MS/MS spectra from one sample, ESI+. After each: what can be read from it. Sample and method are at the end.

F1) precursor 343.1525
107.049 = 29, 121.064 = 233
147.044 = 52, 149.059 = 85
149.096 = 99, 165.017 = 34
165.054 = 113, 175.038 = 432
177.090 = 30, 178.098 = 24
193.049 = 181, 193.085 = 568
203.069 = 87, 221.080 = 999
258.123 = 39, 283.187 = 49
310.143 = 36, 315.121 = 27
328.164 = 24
Composition C20H23O5+; not identified further. (p = 0.97). It comes off at 665 s.
Annotated peaks: m/z 221.080 C12H13O4+; m/z 203.069 C12H11O3+; m/z 193.085 C11H13O3+; m/z 193.049 C10H9O4+; m/z 175.038 C10H7O3+; m/z 165.054 C9H9O3+; m/z 149.096 C10H13O+; m/z 149.059 C9H9O2+; m/z 147.044 C9H7O2+; m/z 121.064 C8H9O+

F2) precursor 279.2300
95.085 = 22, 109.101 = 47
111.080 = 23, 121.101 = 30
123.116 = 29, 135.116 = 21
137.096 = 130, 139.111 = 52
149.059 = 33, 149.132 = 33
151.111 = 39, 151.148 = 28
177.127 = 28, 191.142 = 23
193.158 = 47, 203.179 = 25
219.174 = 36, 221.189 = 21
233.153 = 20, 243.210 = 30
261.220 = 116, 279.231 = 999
Composition C18H31O2+; not identified further. (p = 1.00). It comes off at 668 s.
Annotated peaks: m/z 279.231 C18H31O2+ (precursor); m/z 261.220 C18H29O+ (loss of H2O); m/z 243.210 C18H27+ (loss of 2 H2O); m/z 221.189 C15H25O+ (loss of C3H6O); m/z 219.174 C15H23O+ (loss of C3H8O); m/z 203.179 C15H23+ (loss of C3H8O2); m/z 193.158 C13H21O+ (loss of C5H10O); m/z 191.142 C13H19O+ (loss of C5H12O); m/z 177.127 C12H17O+; m/z 151.148 C11H19+; m/z 151.111 C10H15O+; m/z 149.132 C11H17+; m/z 139.111 C9H15O+; m/z 137.096 C9H13O+; m/z 135.116 C10H15+; m/z 123.116 C9H15+; m/z 121.101 C9H13+; m/z 111.080 C7H11O+; m/z 109.101 C8H13+; m/z 95.085 C7H11+

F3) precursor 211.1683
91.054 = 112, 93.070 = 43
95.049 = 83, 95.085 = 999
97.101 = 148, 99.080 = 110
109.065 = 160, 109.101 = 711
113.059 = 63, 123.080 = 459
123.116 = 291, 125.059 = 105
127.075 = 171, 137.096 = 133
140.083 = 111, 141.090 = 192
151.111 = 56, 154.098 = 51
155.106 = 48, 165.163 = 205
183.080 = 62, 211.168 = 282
Likely formula C13H22O2 ([M+H]+, ion C13H23O2+). (p = 0.97). It comes off at 669 s.
Annotated peaks: m/z 211.168 C13H23O2+ (precursor); m/z 165.163 C12H21+ (loss of CH2O2); m/z 155.106 C9H15O2+ (loss of C4H8); m/z 151.111 C10H15O+ (loss of C3H8O); m/z 141.090 C8H13O2+ (loss of C5H10); m/z 137.096 C9H13O+ (loss of C4H10O); m/z 127.075 C7H11O2+ (loss of C6H12); m/z 125.059 C7H9O2+ (loss of C6H14); m/z 123.116 C9H15+ (loss of C4H8O2); m/z 123.080 C8H11O+ (loss of C5H12O); m/z 113.059 C6H9O2+ (loss of C7H14); m/z 109.101 C8H13+; m/z 109.065 C7H9O+; m/z 99.080 C6H11O+; m/z 97.101 C7H13+; m/z 95.085 C7H11+; m/z 95.049 C6H7O+; m/z 93.070 C7H9+; m/z 91.054 C7H7+

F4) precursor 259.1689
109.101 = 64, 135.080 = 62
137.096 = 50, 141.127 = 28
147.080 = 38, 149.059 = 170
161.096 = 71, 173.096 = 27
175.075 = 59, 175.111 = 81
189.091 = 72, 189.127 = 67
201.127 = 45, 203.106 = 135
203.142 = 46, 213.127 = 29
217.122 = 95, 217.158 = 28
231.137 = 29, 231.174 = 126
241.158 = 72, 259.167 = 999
Composition C17H23O2+; not identified further. (p = 0.97). It comes off at 682 s.
Annotated peaks: m/z 259.167 C17H23O2+ (precursor); m/z 241.158 C17H21O+ (loss of H2O); m/z 231.174 C16H23O+ (loss of CO); m/z 231.137 C15H19O2+ (loss of C2H4); m/z 217.158 C15H21O+ (loss of C2H2O); m/z 217.122 C14H17O2+ (loss of C3H6); m/z 213.127 C15H17O+ (loss of C2H6O); m/z 203.142 C14H19O+ (loss of C3H4O); m/z 203.106 C13H15O2+ (loss of C4H8); m/z 201.127 C14H17O+ (loss of C3H6O); m/z 189.127 C13H17O+ (loss of C4H6O); m/z 189.091 C12H13O2+ (loss of C5H10); m/z 175.111 C12H15O+ (loss of C5H8O); m/z 175.075 C11H11O2+ (loss of C6H12); m/z 173.096 C12H13O+ (loss of C5H10O); m/z 161.096 C11H13O+ (loss of C6H10O); m/z 149.059 C9H9O2+; m/z 147.080 C10H11O+; m/z 141.127 C9H17O+; m/z 137.096 C9H13O+; m/z 135.080 C9H11O+; m/z 109.101 C8H13+

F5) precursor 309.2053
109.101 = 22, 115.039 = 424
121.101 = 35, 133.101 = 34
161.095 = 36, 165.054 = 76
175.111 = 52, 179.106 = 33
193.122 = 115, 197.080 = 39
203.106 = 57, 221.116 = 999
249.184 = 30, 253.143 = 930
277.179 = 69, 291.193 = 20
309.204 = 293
Composition C18H29O4+; not identified further. (p = 0.99). It comes off at 725 s.
Annotated peaks: m/z 309.204 C18H29O4+ (precursor); m/z 277.179 C17H25O3+ (loss of CH4O); m/z 253.143 C14H21O4+ (loss of C4H8); m/z 221.116 C13H17O3+ (loss of C5H12O); m/z 193.122 C12H17O2+; m/z 175.111 C12H15O+; m/z 165.054 C9H9O3+; m/z 115.039 C5H7O3+

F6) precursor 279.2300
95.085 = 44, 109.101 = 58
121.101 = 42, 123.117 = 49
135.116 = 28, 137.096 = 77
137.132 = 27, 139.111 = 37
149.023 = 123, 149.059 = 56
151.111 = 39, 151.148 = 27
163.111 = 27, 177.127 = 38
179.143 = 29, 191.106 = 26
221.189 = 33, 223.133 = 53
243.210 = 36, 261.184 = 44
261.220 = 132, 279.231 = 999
Composition C18H31O2+; not identified further. (p = 1.00). It comes off at 730 s.
Annotated peaks: m/z 279.231 C18H31O2+ (precursor); m/z 261.220 C18H29O+ (loss of H2O); m/z 243.210 C18H27+ (loss of 2 H2O); m/z 221.189 C15H25O+ (loss of C3H6O); m/z 179.143 C12H19O+; m/z 177.127 C12H17O+; m/z 163.111 C11H15O+; m/z 151.148 C11H19+; m/z 151.111 C10H15O+; m/z 139.111 C9H15O+; m/z 137.132 C10H17+; m/z 137.096 C9H13O+; m/z 135.116 C10H15+; m/z 123.117 C9H15+; m/z 121.101 C9H13+; m/z 109.101 C8H13+; m/z 95.085 C7H11+

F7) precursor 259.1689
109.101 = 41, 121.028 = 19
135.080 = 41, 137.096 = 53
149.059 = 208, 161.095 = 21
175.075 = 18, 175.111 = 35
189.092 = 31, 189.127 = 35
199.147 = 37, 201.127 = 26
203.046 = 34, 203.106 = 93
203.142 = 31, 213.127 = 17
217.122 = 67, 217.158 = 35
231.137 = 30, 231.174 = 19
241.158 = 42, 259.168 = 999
Best ion formula, uncertain: C17H23O2+. This ion alone may not settle the call. (p = 0.64). It comes off at 743 s.
Annotated peaks: m/z 259.168 C17H23O2+ (precursor); m/z 241.158 C17H21O+ (loss of H2O); m/z 231.174 C16H23O+ (loss of CO); m/z 231.137 C15H19O2+ (loss of C2H4); m/z 217.158 C15H21O+ (loss of C2H2O); m/z 217.122 C14H17O2+ (loss of C3H6); m/z 213.127 C15H17O+ (loss of C2H6O); m/z 203.142 C14H19O+ (loss of C3H4O); m/z 203.106 C13H15O2+ (loss of C4H8); m/z 201.127 C14H17O+ (loss of C3H6O); m/z 199.147 C15H19+ (loss of C2H4O2); m/z 189.127 C13H17O+ (loss of C4H6O); m/z 189.092 C12H13O2+ (loss of C5H10); m/z 175.111 C12H15O+ (loss of C5H8O); m/z 175.075 C11H11O2+ (loss of C6H12); m/z 161.095 C11H13O+ (loss of C6H10O); m/z 149.059 C9H9O2+; m/z 137.096 C9H13O+; m/z 135.080 C9H11O+; m/z 121.028 C7H5O2+; m/z 109.101 C8H13+

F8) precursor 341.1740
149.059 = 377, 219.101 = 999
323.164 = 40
Likely formula C21H24O4 ([M+H]+, ion C21H25O4+). (p = 0.98). It comes off at 744 s.
Chance of each structure for C21H24O4 [M+H]+: 1,5-bis(4-ethoxyphenyl)pentane-1,5-dione, CCOc1ccc(C(=O)CCCC(=O)c2ccc(OCC)cc2)cc1, p=0.20; CCOc1ccc(C(=O)CC(C)C(=O)c2ccc(OCC)cc2)cc1 (in silico), p=0.03; other, p=0.77
Annotated peaks: m/z 323.164 C21H23O3+ (loss of H2O); m/z 219.101 C13H15O3+; m/z 149.059 C9H9O2+

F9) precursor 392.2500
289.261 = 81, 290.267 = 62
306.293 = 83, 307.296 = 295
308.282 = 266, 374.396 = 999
Unknown. It comes off at 767 s.

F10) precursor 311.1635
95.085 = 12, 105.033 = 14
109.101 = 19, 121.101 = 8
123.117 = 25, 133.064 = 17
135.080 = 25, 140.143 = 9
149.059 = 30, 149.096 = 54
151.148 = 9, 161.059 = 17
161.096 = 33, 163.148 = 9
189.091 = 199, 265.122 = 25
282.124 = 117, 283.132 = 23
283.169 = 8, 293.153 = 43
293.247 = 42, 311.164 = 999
Composition C20H23O3+; not identified further. (p = 1.00). It comes off at 767 s.
Annotated peaks: m/z 311.164 C20H23O3+ (precursor); m/z 293.153 C20H21O2+ (loss of H2O); m/z 283.169 C19H23O2+ (loss of CO); m/z 283.132 C18H19O3+ (loss of C2H4); m/z 282.124 C18H18O3+•; m/z 265.122 C18H17O2+ (loss of C2H6O); m/z 189.091 C12H13O2+; m/z 163.148 C12H19+; m/z 161.096 C11H13O+; m/z 161.059 C10H9O2+; m/z 149.096 C10H13O+; m/z 149.059 C9H9O2+; m/z 135.080 C9H11O+; m/z 133.064 C9H9O+; m/z 123.117 C9H15+; m/z 121.101 C9H13+; m/z 109.101 C8H13+; m/z 105.033 C7H5O+; m/z 95.085 C7H11+

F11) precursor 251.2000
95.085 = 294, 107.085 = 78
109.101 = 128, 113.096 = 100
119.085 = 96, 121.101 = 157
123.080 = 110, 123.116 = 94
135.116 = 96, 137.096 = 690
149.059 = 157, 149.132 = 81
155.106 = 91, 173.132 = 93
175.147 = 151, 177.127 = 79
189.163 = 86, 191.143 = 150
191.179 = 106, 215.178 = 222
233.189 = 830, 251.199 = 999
Composition C16H27O2+; not identified further. (p = 1.00). It comes off at 777 s.
Annotated peaks: m/z 251.199 C16H27O2+ (precursor); m/z 233.189 C16H25O+ (loss of H2O); m/z 215.178 C16H23+ (loss of 2 H2O); m/z 191.179 C14H23+ (loss of C2H4O2); m/z 191.143 C13H19O+ (loss of C3H8O); m/z 189.163 C14H21+ (loss of C2H6O2); m/z 177.127 C12H17O+ (loss of C4H10O); m/z 175.147 C13H19+ (loss of C3H8O2); m/z 173.132 C13H17+ (loss of C3H10O2); m/z 155.106 C9H15O2+ (loss of C7H12); m/z 149.132 C11H17+; m/z 137.096 C9H13O+; m/z 135.116 C10H15+; m/z 123.116 C9H15+; m/z 123.080 C8H11O+; m/z 121.101 C9H13+; m/z 119.085 C9H11+; m/z 113.096 C7H13O+; m/z 109.101 C8H13+; m/z 107.085 C8H11+; m/z 95.085 C7H11+

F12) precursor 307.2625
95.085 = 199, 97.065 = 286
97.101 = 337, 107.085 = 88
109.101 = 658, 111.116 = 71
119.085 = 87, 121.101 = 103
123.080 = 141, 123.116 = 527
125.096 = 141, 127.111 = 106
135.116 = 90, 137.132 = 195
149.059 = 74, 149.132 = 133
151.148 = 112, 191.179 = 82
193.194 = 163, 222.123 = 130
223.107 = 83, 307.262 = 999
Likely formula C20H34O2 ([M+H]+, ion C20H35O2+). (p = 0.87). It comes off at 778 s.
Annotated peaks: m/z 307.262 C20H35O2+ (precursor); m/z 193.194 C14H25+; m/z 191.179 C14H23+; m/z 151.148 C11H19+; m/z 149.132 C11H17+; m/z 137.132 C10H17+; m/z 135.116 C10H15+; m/z 127.111 C8H15O+; m/z 125.096 C8H13O+; m/z 123.116 C9H15+; m/z 123.080 C8H11O+; m/z 121.101 C9H13+; m/z 119.085 C9H11+; m/z 111.116 C8H15+; m/z 109.101 C8H13+; m/z 107.085 C8H11+; m/z 97.101 C7H13+; m/z 97.065 C6H9O+; m/z 95.085 C7H11+

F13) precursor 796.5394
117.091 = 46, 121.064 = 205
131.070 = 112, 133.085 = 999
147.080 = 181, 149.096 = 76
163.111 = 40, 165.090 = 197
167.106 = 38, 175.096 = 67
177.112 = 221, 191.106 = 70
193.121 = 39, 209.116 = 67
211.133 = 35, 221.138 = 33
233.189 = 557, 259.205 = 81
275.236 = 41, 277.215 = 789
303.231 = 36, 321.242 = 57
Likely formula C40H74O14 ([M+NH4]+, ion C40H78NO14+). (p = 0.92). It comes off at 794 s.
Chance of each structure for C40H74O14 [M+NH4]+: Triton X-100.13, CC(C)(C)CC(C)(C)c1ccc(OCCOCCOCCOCCOCCOCCOCCOCCOCCOCCOCCOCCOCCO)cc1, p=0.46; CCCCCCCCc1ccc(OCCOCCOCCOCCOCCOCCOCCOCCOCCOCCOCCOCCOCCO)cc1, p=0.13; other, p=0.41
Annotated peaks: m/z 321.242 C20H33O3+; m/z 277.215 C18H29O2+; m/z 275.236 C19H31O+; m/z 259.205 C18H27O+; m/z 233.189 C16H25O+; m/z 209.116 C12H17O3+; m/z 191.106 C12H15O2+; m/z 177.112 C8H17O4+; m/z 175.096 C8H15O4+; m/z 165.090 C10H13O2+; m/z 163.111 C11H15O+; m/z 149.096 C10H13O+; m/z 147.080 C10H11O+; m/z 133.085 C6H13O3+; m/z 131.070 C6H11O3+; m/z 121.064 C8H9O+; m/z 117.091 C6H13O2+

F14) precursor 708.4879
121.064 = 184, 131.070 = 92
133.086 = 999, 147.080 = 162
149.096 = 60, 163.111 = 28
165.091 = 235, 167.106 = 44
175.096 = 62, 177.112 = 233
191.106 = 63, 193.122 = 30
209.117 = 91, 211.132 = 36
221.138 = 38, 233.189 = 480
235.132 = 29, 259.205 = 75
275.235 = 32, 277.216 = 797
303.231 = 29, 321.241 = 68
Likely formula C36H66O12 ([M+NH4]+, ion C36H70NO12+). (p = 0.90). It comes off at 815 s.
Chance of each structure for C36H66O12 [M+NH4]+: Octoxynol-11, CC(C)(C)CC(C)(C)c1ccc(OCCOCCOCCOCCOCCOCCOCCOCCOCCOCCOCCO)cc1, p=0.44; CCCCCCCCc1ccc(OCCOCCOCCOCCOCCOCCOCCOCCOCCOCCOCCO)cc1, p=0.20; other, p=0.36
Annotated peaks: m/z 321.241 C20H33O3+; m/z 277.216 C18H29O2+; m/z 259.205 C18H27O+; m/z 233.189 C16H25O+; m/z 209.117 C12H17O3+; m/z 191.106 C12H15O2+; m/z 177.112 C8H17O4+; m/z 175.096 C8H15O4+; m/z 167.106 C10H15O2+; m/z 165.091 C10H13O2+; m/z 149.096 C10H13O+; m/z 147.080 C10H11O+; m/z 133.086 C6H13O3+; m/z 131.070 C6H11O3+; m/z 121.064 C8H9O+

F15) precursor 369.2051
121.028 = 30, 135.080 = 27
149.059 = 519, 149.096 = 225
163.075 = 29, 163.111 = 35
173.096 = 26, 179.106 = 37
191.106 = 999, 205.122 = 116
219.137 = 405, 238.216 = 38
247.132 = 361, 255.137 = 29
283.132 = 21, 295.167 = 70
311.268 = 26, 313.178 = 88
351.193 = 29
Composition C23H29O4+; not identified further. Likely class: Organooxygen compounds. (p = 0.97). It comes off at 818 s.
Annotated peaks: m/z 313.178 C20H25O3+ (loss of C3H4O); m/z 295.167 C20H23O2+ (loss of C3H6O2); m/z 247.132 C15H19O3+; m/z 219.137 C14H19O2+; m/z 205.122 C13H17O2+; m/z 191.106 C12H15O2+; m/z 149.096 C10H13O+; m/z 149.059 C9H9O2+

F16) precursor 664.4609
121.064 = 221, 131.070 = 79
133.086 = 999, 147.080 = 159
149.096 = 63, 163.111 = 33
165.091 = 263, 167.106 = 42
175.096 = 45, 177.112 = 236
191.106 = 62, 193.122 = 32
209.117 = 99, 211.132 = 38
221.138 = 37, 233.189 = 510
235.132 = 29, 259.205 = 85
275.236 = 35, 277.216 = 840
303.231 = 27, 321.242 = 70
Likely formula C34H62O11 ([M+NH4]+, ion C34H66NO11+). Likely class: Benzene and substituted derivatives. (p = 0.97). It comes off at 829 s.
Chance of each structure for C34H62O11 [M+NH4]+: Oxtoxynol-10, CC(C)(C)CC(C)(C)c1ccc(OCCOCCOCCOCCOCCOCCOCCOCCOCCOCCO)cc1, p=0.47; CCCCCCCCc1ccc(OCCOCCOCCOCCOCCOCCOCCOCCOCCOCCO)cc1, p=0.09; CCCCCC(C)(C)c1ccc(OCCOCCOCCOCCOCCOCCOCCOCCOCCOCCO)cc1, p=0.03; other, p=0.41
Annotated peaks: m/z 321.242 C20H33O3+; m/z 277.216 C18H29O2+; m/z 259.205 C18H27O+; m/z 233.189 C16H25O+; m/z 209.117 C12H17O3+; m/z 191.106 C12H15O2+; m/z 177.112 C8H17O4+; m/z 175.096 C8H15O4+; m/z 167.106 C10H15O2+; m/z 165.091 C10H13O2+; m/z 149.096 C10H13O+; m/z 147.080 C10H11O+; m/z 133.086 C6H13O3+; m/z 131.070 C6H11O3+; m/z 121.064 C8H9O+

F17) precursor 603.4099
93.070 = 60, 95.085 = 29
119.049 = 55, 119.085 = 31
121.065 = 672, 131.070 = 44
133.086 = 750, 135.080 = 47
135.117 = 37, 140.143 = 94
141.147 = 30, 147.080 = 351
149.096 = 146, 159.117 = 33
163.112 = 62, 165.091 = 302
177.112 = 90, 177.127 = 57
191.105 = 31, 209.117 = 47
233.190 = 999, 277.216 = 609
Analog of Nonoxynol-9 (CCCCCCCCCc1ccc(OCCOCCOCCOCCOCCOCCOCCOCCOCCO)cc1); mass difference -14.0157, -CH2. Formula C32H58O10, [M+H]+. Treat the relationship as a lead only. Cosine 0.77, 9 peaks. It comes off at 850 s.
Annotated peaks: m/z 277.216 C18H29O2+; m/z 233.190 C16H25O+; m/z 209.117 C12H17O3+; m/z 177.112 C8H17O4+; m/z 165.091 C10H13O2+; m/z 147.080 C10H11O+; m/z 133.086 C6H13O3+; m/z 121.065 C8H9O+

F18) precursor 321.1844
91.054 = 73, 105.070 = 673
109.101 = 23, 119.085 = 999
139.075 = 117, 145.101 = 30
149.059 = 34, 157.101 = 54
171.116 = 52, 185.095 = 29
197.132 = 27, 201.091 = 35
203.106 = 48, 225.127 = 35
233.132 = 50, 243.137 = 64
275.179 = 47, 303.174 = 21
Composition C22H25O2+; not identified further. (p = 1.00). It comes off at 852 s.
Annotated peaks: m/z 275.179 C21H23+ (loss of CH2O2); m/z 243.137 C16H19O2+ (loss of C6H6); m/z 233.132 C18H17+ (loss of C4H8O2); m/z 203.106 C13H15O2+; m/z 171.116 C13H15+; m/z 157.101 C12H13+; m/z 139.075 C8H11O2+; m/z 119.085 C9H11+; m/z 105.070 C8H9+; m/z 91.054 C7H7+

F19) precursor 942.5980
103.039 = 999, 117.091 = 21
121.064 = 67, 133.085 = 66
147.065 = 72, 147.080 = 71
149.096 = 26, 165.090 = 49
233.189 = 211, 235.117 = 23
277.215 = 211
Likely formula C46H84O18 ([M+NH4]+, ion C46H88NO18+). (p = 0.93). It comes off at 866 s.
Chance of each structure for C46H84O18 [M+NH4]+: CCCCCCCCc1ccc(OCCOCCOCCOCCOCCOCCOCCOCCOCCOCCOCCOCCOCCOCCOCCOCC(=O)O)cc1, p=0.31; CC(C)(C)CC(C)(C)c1ccc(OCCOCCOCCOCCOCCOCCOCCOCCOCCOCCOCCOCCOCCOCCOCCOCC(=O)O)cc1 (in silico), p=0.12; other, p=0.57
Annotated peaks: m/z 277.215 C18H29O2+; m/z 233.189 C16H25O+; m/z 165.090 C10H13O2+; m/z 147.080 C10H11O+; m/z 147.065 C6H11O4+; m/z 133.085 C6H13O3+; m/z 121.064 C8H9O+; m/z 103.039 C4H7O3+

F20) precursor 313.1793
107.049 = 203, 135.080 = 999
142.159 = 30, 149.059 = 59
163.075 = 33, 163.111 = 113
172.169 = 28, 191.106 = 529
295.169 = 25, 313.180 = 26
Composition C20H25O3+; not identified further. (p = 1.00). It comes off at 872 s.
Annotated peaks: m/z 313.180 C20H25O3+ (precursor); m/z 191.106 C12H15O2+; m/z 163.111 C11H15O+; m/z 149.059 C9H9O2+; m/z 135.080 C9H11O+; m/z 107.049 C7H7O+

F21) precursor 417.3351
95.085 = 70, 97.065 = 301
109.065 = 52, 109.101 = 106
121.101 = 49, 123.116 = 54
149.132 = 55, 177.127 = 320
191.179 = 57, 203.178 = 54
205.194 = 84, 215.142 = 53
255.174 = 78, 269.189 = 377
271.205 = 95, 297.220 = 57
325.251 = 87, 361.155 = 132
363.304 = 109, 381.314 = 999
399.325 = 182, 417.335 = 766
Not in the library, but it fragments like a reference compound (CC(CCCC(C)C1CCC2C3C(O)CC4=CC(=O)CCC4(C)C3CCC12C)C(=O)O) offset by -13.9793 = +H2 -O. Formula C27H44O3, [M+H]+. Treat the relationship as a lead only. It comes off at 915 s.
Annotated peaks: m/z 417.335 C27H45O3+ (precursor); m/z 399.325 C27H43O2+ (loss of H2O); m/z 381.314 C27H41O+ (loss of 2 H2O); m/z 363.304 C27H39+ (loss of 3 H2O); m/z 271.205 C19H27O+; m/z 215.142 C15H19O+; m/z 177.127 C12H17O+; m/z 149.132 C11H17+; m/z 123.116 C9H15+; m/z 121.101 C9H13+; m/z 109.101 C8H13+; m/z 97.065 C6H9O+; m/z 95.085 C7H11+

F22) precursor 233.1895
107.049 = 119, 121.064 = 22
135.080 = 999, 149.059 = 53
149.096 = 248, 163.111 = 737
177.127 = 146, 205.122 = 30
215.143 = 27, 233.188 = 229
Composition C16H25O+; not identified further. (p = 1.00). It comes off at 918 s.
Chance of each structure for C16H24O [M+H]+: 6-ethoxy-1,1,4,4-tetramethyl-2,3-dihydronaphthalene, CCOc1ccc2c(c1)C(C)(C)CCC2(C)C, p=0.06; 3-ethyl-5,5,8,8-tetramethyl-6,7-dihydronaphthalen-2-ol, CCc1cc2c(cc1O)C(C)(C)CCC2(C)C, p=0.05; other, p=0.89
Annotated peaks: m/z 233.188 C16H25O+ (precursor); m/z 177.127 C12H17O+ (loss of C4H8); m/z 163.111 C11H15O+ (loss of C5H10); m/z 149.096 C10H13O+ (loss of C6H12); m/z 135.080 C9H11O+ (loss of C7H14); m/z 107.049 C7H7O+

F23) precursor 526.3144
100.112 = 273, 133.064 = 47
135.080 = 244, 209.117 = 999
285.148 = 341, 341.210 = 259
Composition C31H44NO6+; not identified further. Likely class: Benzene and substituted derivatives. (p = 0.98). It comes off at 923 s.
Annotated peaks: m/z 341.210 C22H29O3+; m/z 285.148 C18H21O3+; m/z 209.117 C12H17O3+; m/z 135.080 C9H11O+; m/z 133.064 C9H9O+

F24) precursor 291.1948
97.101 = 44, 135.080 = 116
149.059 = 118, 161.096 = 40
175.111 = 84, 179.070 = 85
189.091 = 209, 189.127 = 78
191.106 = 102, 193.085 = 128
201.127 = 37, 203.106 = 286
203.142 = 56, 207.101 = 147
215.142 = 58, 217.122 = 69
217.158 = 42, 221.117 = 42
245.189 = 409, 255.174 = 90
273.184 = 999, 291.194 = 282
Likely formula C18H26O3 ([M+H]+, ion C18H27O3+). (p = 0.89). It comes off at 928 s.
Annotated peaks: m/z 291.194 C18H27O3+ (precursor); m/z 273.184 C18H25O2+ (loss of H2O); m/z 255.174 C18H23O+ (loss of 2 H2O); m/z 245.189 C17H25O+ (loss of CH2O2); m/z 221.117 C13H17O3+ (loss of C5H10); m/z 217.158 C15H21O+ (loss of C3H6O2); m/z 217.122 C14H17O2+ (loss of C4H10O); m/z 215.142 C15H19O+ (loss of C3H8O2); m/z 207.101 C12H15O3+ (loss of C6H12); m/z 203.142 C14H19O+ (loss of C4H8O2); m/z 203.106 C13H15O2+ (loss of C5H12O); m/z 193.085 C11H13O3+ (loss of C7H14); m/z 191.106 C12H15O2+; m/z 189.127 C13H17O+; m/z 189.091 C12H13O2+; m/z 179.070 C10H11O3+; m/z 175.111 C12H15O+; m/z 161.096 C11H13O+; m/z 149.059 C9H9O2+; m/z 135.080 C9H11O+; m/z 97.101 C7H13+

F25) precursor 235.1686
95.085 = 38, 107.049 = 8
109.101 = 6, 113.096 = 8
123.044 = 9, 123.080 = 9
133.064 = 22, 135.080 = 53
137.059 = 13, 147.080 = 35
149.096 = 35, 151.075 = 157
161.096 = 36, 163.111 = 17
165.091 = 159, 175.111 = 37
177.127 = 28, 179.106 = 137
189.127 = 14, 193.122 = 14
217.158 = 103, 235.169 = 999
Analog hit: Cashmeran | CC1C(C)(C)C2=C(C(=O)CCC2)C1(C)C | [M+H]+ | delta +27.9949 | +CO. Formula C15H22O2, [M+H]+. Treat the relationship as a lead only. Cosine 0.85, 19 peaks. It comes off at 936 s.
Annotated peaks: m/z 235.169 C15H23O2+ (precursor); m/z 217.158 C15H21O+ (loss of H2O); m/z 193.122 C12H17O2+ (loss of C3H6); m/z 189.127 C13H17O+ (loss of C2H6O); m/z 179.106 C11H15O2+ (loss of C4H8); m/z 177.127 C12H17O+ (loss of C3H6O); m/z 175.111 C12H15O+ (loss of C3H8O); m/z 165.091 C10H13O2+ (loss of C5H10); m/z 163.111 C11H15O+ (loss of C4H8O); m/z 161.096 C11H13O+ (loss of C4H10O); m/z 151.075 C9H11O2+ (loss of C6H12); m/z 149.096 C10H13O+ (loss of C5H10O); m/z 147.080 C10H11O+ (loss of C5H12O); m/z 137.059 C8H9O2+ (loss of C7H14); m/z 135.080 C9H11O+; m/z 133.064 C9H9O+; m/z 123.080 C8H11O+; m/z 123.044 C7H7O2+; m/z 109.101 C8H13+; m/z 107.049 C7H7O+; m/z 95.085 C7H11+

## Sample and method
Source: Homo sapiens
MS platform: LTQ Orbitrap Velos
Study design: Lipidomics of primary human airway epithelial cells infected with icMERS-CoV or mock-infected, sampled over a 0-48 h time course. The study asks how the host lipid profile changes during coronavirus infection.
Treatment: icMERS-CoV infection
Material: primary human airway epithelial cells
Time: 24 h
Method: lipidomics LC-MS/MS positive mode, HSS T3 column, LTQ Orbitrap Velos
Title: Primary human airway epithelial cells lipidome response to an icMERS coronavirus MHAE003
